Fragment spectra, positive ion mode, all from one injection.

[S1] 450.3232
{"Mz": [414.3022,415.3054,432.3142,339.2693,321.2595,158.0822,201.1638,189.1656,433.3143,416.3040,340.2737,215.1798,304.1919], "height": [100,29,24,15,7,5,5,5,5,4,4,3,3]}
Level 2: Glycoursodeoxycholic acid | C26H43NO5 | [M+H]+ | C1(O)CC2CC(O)CCC2(C)C2CCC3(C)C(C(C)CCC(=O)NCC(=O)O)CCC3C12 Alternative with the same formula: Glycohyodeoxycholic acid (CC(CCC(=O)NCC(=O)O)C1CCC2C3CC(O)C4CC(O)CCC4(C)C3CCC12C). Retention time: 3.7 min.
Peak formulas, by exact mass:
  432.3142 = C26H42NO4+ loss of H2O
  414.3022 = C26H40NO3+ loss of 2 H2O
  339.2693 = C24H35O+
  321.2595 = C24H33+
  304.1919 = C18H26NO3+
  215.1798 = C16H23+
  201.1638 = C15H21+
  189.1656 = C14H21+
  158.0822 = C7H12NO3+

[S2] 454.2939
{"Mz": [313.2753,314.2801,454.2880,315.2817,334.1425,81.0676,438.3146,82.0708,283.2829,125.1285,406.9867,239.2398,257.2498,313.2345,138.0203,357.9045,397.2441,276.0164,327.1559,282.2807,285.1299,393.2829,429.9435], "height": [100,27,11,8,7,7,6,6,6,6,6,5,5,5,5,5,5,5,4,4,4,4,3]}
Fragments are those of a lysophosphatidylethanolamine. Mass fits LPE 16:0, C21H44NO7P, as [M+H]+. Branching and the place of the chain on the backbone are not determined. Retention time: 4.3 min.
Peak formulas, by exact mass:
  454.2880 = precursor
  327.1559 = C13H28O7P+
  313.2753 = C19H37O3+
  313.2345 = C18H33O4+
  257.2498 = C16H33O2+
  239.2398 = C16H31O+
  138.0203 = C6H4NO3+

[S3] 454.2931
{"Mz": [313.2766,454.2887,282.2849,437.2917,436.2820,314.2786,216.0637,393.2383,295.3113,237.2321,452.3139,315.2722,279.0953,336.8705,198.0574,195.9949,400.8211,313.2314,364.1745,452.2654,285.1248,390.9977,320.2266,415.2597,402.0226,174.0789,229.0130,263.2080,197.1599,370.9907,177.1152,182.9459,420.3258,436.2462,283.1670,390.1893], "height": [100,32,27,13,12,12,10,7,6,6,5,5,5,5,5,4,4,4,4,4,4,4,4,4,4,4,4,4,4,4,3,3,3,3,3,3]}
Lipid: LPE 16:0 (C21H44NO7P, [M+H]+). The spectrum gives chain length, not branching or attachment site. Retention time: 4.3 min.
Peak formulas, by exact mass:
  454.2887 = precursor
  436.2820 = C21H43NO6P+ loss of H2O
  393.2383 = C19H38O6P+ loss of C2H7NO
  313.2766 = C19H37O3+

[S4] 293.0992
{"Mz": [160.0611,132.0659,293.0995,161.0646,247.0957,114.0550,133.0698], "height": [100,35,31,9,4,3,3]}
EDTA, C10H16N2O8, [M+H]+, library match (level 2). SMILES C(=O)(O)CN(CCN(CC(=O)O)CC(=O)O)CC(=O)O. Retention time: 0.3 min.
Peak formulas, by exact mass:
  293.0995 = precursor
  160.0611 = C6H10NO4+ (*CCN(CC(=O)O)CC(=O)O)
  132.0659 = C5H10NO3+
  114.0550 = C5H8NO2+

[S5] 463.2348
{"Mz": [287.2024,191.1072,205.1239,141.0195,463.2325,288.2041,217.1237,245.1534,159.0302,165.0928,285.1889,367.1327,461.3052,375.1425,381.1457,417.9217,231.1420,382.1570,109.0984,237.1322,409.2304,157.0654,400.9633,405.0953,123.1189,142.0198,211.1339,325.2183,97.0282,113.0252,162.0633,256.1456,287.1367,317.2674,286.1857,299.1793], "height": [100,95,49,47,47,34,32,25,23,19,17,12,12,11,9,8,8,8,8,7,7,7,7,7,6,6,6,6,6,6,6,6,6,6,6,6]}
Composition C25H35O8+; not identified further. Retention time: 3.8 min.
Peak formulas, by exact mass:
  463.2325 = precursor
  375.1425 = C20H23O7+ loss of C5H12O
  299.1793 = C23H23+
  287.2024 = C19H27O2+
  245.1534 = C16H21O2+
  237.1322 = C10H21O6+
  217.1237 = C14H17O2+
  211.1339 = C12H19O3+
  205.1239 = C13H17O2+
  191.1072 = C12H15O2+
  165.0928 = C10H13O2+
  159.0302 = C6H7O5+
  157.0654 = C11H9O+
  141.0195 = C6H5O4+
  113.0252 = C5H5O3+
  97.0282 = C5H5O2+

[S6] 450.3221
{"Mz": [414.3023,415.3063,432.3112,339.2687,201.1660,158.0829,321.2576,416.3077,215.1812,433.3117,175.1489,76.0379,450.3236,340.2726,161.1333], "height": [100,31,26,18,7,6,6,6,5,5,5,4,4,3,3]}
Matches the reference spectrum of Glycoursodeoxycholic acid. Formula C26H43NO5, ion [M+H]+, structure CC12CCC(O)CC1CC(O)C1C2CCC2(C)C(C(C)CCC(=O)NCC(=O)O)CCC12. Could also be Glycohyodeoxycholic acid (CC(CCC(=O)NCC(=O)O)C1CCC2C3CC(O)C4CC(O)CCC4(C)C3CCC12C). Retention time: 3.7 min.
Peak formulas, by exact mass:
  450.3236 = precursor
  432.3112 = C26H42NO4+ loss of H2O
  414.3023 = C26H40NO3+ loss of 2 H2O
  339.2687 = C24H35O+
  321.2576 = C24H33+
  215.1812 = C16H23+
  201.1660 = C15H21+
  175.1489 = C13H19+
  161.1333 = C12H17+
  158.0829 = C7H12NO3+

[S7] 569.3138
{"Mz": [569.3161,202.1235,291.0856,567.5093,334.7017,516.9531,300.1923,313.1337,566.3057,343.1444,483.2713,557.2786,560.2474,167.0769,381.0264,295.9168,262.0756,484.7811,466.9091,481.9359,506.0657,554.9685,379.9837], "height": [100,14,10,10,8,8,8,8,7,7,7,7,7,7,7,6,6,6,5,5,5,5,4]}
Not annotated. Retention time: 2.6 min.

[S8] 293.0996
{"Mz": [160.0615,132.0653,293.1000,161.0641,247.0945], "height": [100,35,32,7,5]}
[M+H]+ of C10H16N2O8: EDTA, O=C(O)CN(CCN(CC(=O)O)CC(=O)O)CC(=O)O. Likely class: Carboxylic acids and derivatives. Retention time: 0.3 min.
Possible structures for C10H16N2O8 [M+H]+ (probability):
  EDTA, O=C(O)CN(CCN(CC(=O)O)CC(=O)O)CC(=O)O 94%
  other 6%
Peak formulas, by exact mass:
  293.1000 = precursor
  247.0945 = C9H15N2O6+ loss of CH2O2
  160.0615 = C6H10NO4+ (*CCN(CC(=O)O)CC(=O)O)
  132.0653 = C5H10NO3+

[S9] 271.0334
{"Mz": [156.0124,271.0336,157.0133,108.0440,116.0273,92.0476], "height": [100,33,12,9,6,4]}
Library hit: sulfamethizole; C9H10N4O2S2; [M+H]+; c1cc(S(=O)(=O)Nc2nnc(C)s2)ccc1N. Retention time: 2.4 min.
Peak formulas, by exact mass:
  271.0336 = precursor
  156.0124 = C6H6NO2S+ (*S(=O)(=O)c1ccc(N)cc1)
  116.0273 = C3H6N3S+
  108.0440 = C6H6NO+

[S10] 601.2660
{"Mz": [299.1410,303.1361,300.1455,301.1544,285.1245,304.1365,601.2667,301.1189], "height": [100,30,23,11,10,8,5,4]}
Composition C33H37N4O7+; not identified further. Retention time: 3.6 min.
Peak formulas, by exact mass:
  601.2667 = precursor
  301.1544 = C17H21N2O3+

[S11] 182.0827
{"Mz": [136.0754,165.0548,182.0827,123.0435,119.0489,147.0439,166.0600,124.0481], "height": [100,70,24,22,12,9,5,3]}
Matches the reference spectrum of Tyrosine. Formula C9H11NO3, ion [M+H]+, structure C(c1ccc(O)cc1)C(N)C(=O)O. Retention time: 0.4 min.
Peak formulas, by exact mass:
  182.0827 = precursor
  165.0548 = C9H9O3+ loss of NH3
  147.0439 = C9H7O2+ loss of H2O + NH3
  136.0754 = C8H10NO+ loss of CH2O2
  123.0435 = C7H7O2+ loss of C2H5NO
  119.0489 = C8H7O+ loss of CH5NO2

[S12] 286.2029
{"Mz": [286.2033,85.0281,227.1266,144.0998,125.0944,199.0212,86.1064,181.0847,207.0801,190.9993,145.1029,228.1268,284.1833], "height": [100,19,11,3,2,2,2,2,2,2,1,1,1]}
[M+H]+ of CAR 8:1, C15H27NO4 (rule-based lipid annotation). Retention time: 2.9 min.
Peak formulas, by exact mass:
  286.2033 = precursor
  227.1266 = C12H19O4+ loss of C3H9N
  125.0944 = C8H13O+
  85.0281 = C4H5O2+

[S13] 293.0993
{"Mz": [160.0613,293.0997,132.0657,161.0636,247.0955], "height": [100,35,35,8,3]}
Level 2: EDTA | C10H16N2O8 | [M+H]+ | C(=O)(O)CN(CCN(CC(=O)O)CC(=O)O)CC(=O)O A positional isomer or stereoisomer could give the same spectrum. Retention time: 0.3 min.
Peak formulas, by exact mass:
  293.0997 = precursor
  160.0613 = C6H10NO4+ (*CCN(CC(=O)O)CC(=O)O)
  132.0657 = C5H10NO3+

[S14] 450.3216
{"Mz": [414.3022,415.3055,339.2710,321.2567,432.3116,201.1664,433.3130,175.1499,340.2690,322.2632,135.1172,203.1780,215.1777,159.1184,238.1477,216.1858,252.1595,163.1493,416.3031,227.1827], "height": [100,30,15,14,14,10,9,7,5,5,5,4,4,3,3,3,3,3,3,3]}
Level 3: C26H43NO5 | [M+H]+ | Glycoursodeoxycholic acid or isomer | C1C(O)C2C(CCC3(C)C(C(C)CCC(=O)NCC(=O)O)CCC23)C2(C)CCC(O)CC12. Retention time: 3.7 min.
Peak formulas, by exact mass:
  432.3116 = C26H42NO4+ loss of H2O
  414.3022 = C26H40NO3+ loss of 2 H2O
  339.2710 = C24H35O+
  321.2567 = C24H33+
  252.1595 = C14H22NO3+
  215.1777 = C16H23+
  175.1499 = C13H19+
  163.1493 = C12H19+
  135.1172 = C10H15+

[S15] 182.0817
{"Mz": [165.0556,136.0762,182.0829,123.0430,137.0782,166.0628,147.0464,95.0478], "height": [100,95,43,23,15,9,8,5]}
Level 2: Tyrosine | C9H11NO3 | [M+H]+ | NC(Cc1ccc(O)cc1)C(=O)O. Retention time: 0.4 min.
Peak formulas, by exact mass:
  182.0829 = precursor
  165.0556 = C9H9O3+ loss of NH3
  136.0762 = C8H10NO+ loss of CH2O2
  123.0430 = C7H7O2+ loss of C2H5NO

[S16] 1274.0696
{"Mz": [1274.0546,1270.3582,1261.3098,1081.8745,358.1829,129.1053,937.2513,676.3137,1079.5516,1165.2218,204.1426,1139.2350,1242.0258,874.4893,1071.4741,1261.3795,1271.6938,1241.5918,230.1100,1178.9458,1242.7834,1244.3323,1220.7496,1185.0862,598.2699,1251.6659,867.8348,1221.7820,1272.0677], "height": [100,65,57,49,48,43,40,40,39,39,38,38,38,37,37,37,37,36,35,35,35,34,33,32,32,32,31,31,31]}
No confident match or formula. Retention time: 3.5 min.

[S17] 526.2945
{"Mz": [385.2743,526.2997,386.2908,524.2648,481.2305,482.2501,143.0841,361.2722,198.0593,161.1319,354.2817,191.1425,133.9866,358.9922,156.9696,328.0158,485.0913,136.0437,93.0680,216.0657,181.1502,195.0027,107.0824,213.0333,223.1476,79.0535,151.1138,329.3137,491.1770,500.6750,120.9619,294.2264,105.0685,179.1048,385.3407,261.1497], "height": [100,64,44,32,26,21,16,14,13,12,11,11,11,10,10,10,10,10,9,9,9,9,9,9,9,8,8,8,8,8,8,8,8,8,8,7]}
[M+H]+ of LPE 22:6, C27H44NO7P (rule-based lipid annotation). Retention time: 4.2 min.
Peak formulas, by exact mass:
  481.2305 = C25H38O7P+ loss of C2H7N
  385.2743 = C25H37O3+
  361.2722 = C23H37O3+
  354.2817 = C24H36NO+
  261.1497 = C16H21O3+
  191.1425 = C13H19O+
  179.1048 = C11H15O2+
  161.1319 = C12H17+
  143.0841 = C11H11+
  105.0685 = C8H9+
  93.0680 = C7H9+
  79.0535 = C6H7+

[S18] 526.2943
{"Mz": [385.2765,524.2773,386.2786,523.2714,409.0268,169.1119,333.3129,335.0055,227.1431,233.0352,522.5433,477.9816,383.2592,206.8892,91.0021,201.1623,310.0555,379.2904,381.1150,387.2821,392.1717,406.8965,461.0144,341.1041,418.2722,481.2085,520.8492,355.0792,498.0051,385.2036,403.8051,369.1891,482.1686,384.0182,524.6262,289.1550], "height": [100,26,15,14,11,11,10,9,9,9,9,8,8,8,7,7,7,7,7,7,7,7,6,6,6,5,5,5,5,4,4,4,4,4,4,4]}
Fragments are those of a lysophosphatidylethanolamine. Mass fits LPE 22:6, C27H44NO7P, as [M+H]+. Retention time: 4.2 min.
Peak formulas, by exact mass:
  418.2722 = C21H41NO5P+
  385.2765 = C25H37O3+
  333.3129 = C23H41O+
  233.0352 = C12H10O3P+
  201.1623 = C15H21+
  91.0021 = C2H3O4+

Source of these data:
Source: Homo sapiens
Instrument: maXis
Preparation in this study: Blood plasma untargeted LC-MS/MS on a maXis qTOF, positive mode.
Sample metadata: time: 005 min after dosing; treatment: probe drugs (omeprazole, dextromethorphan, caffeine, midazolam); clinical group: after antibiotics; material: blood plasma; method: LC-MS/MS positive mode maXis
Data set: INN - Drug Metabolism Blood
